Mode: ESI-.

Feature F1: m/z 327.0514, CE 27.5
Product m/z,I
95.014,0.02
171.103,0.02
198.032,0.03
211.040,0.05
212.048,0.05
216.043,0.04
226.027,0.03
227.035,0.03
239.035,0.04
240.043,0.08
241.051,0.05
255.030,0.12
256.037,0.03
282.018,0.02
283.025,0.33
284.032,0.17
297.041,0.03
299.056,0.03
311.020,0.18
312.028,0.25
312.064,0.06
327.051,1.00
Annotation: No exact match. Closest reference: biochanin A, COc1ccc(-c2coc3cc(O)cc(O)c3c2=O)cc1 ([M-H]- 283.0612), shifted by +43.9898 (+CO2). Formula C17H12O7, [M-H]-. The scaffold is a hypothesis.
Annotated peaks: 211.040 = C13H7O3- | 212.048 = C13H8O3-• | 227.035 = C13H7O4- | 240.043 = C14H8O4-• | 284.032 = C15H8O6-• | 327.051 = C17H11O7- (precursor)

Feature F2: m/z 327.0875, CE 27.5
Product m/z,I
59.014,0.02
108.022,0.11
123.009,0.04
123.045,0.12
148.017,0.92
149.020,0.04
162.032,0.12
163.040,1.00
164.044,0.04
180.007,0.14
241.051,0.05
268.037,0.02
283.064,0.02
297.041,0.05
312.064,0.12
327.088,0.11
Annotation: Ion formula C18H15O6-; adduct and structure open. (p = 1.00).
Annotated peaks: 108.022 = C6H4O2-• | 123.045 = C7H7O2- | 162.032 = C9H6O3-• | 163.040 = C9H7O3- | 241.051 = C14H9O4- | 297.041 = C16H9O6- | 312.064 = C17H12O6-• | 327.088 = C18H15O6- (precursor)

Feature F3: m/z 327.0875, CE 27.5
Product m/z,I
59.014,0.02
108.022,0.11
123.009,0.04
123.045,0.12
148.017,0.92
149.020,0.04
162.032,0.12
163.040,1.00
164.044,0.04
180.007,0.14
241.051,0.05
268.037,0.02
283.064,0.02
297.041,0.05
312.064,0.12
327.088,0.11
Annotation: Ion formula C18H15O6-; adduct and structure open. (p = 1.00).
Annotated peaks: 108.022 = C6H4O2-• | 123.045 = C7H7O2- | 162.032 = C9H6O3-• | 163.040 = C9H7O3- | 241.051 = C14H9O4- | 297.041 = C16H9O6- | 312.064 = C17H12O6-• | 327.088 = C18H15O6- (precursor)

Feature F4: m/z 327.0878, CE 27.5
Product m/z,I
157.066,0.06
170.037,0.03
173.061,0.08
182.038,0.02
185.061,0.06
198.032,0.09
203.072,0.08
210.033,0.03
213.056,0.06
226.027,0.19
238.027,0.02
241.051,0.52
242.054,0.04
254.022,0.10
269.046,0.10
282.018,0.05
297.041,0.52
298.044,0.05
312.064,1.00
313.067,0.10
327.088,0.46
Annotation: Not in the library, but it fragments like Ayanin (COc1cc(O)c2c(=O)c(OC)c(-c3ccc(OC)c(O)c3)oc2c1) offset by -15.9949 = -O. That gives C18H16O6 ([M-H]-). Treat the relationship as a lead only.
Annotated peaks: 213.056 = C13H9O3- | 241.051 = C14H9O4- | 269.046 = C15H9O5- | 297.041 = C16H9O6- | 312.064 = C17H12O6-• | 327.088 = C18H15O6- (precursor)

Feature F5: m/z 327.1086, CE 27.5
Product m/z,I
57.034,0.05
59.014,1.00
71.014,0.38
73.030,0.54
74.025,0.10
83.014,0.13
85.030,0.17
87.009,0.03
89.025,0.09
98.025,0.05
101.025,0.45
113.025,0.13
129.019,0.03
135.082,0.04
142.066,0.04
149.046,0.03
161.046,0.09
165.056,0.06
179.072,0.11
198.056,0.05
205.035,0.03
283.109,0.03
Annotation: C15H19O8-; most likely C15H20O8 as [M-H]-. No structure assigned. (p = 0.95).
Annotated peaks: 57.034 = C3H5O- | 59.014 = C2H3O2- | 71.014 = C3H3O2- | 73.030 = C3H5O2- | 83.014 = C4H3O2- | 85.030 = C4H5O2- | 89.025 = C3H5O3- | 101.025 = C4H5O3- | 113.025 = C5H5O3- | 161.046 = C6H9O5- | 165.056 = C9H9O3- | 179.072 = C10H11O3-

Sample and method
Source given for the study: Amorpha fruticosa
MS platform: Q Exactive
Project: Reference metabolome of Amorpha fruticosa, several tissues, redundant spectra removed
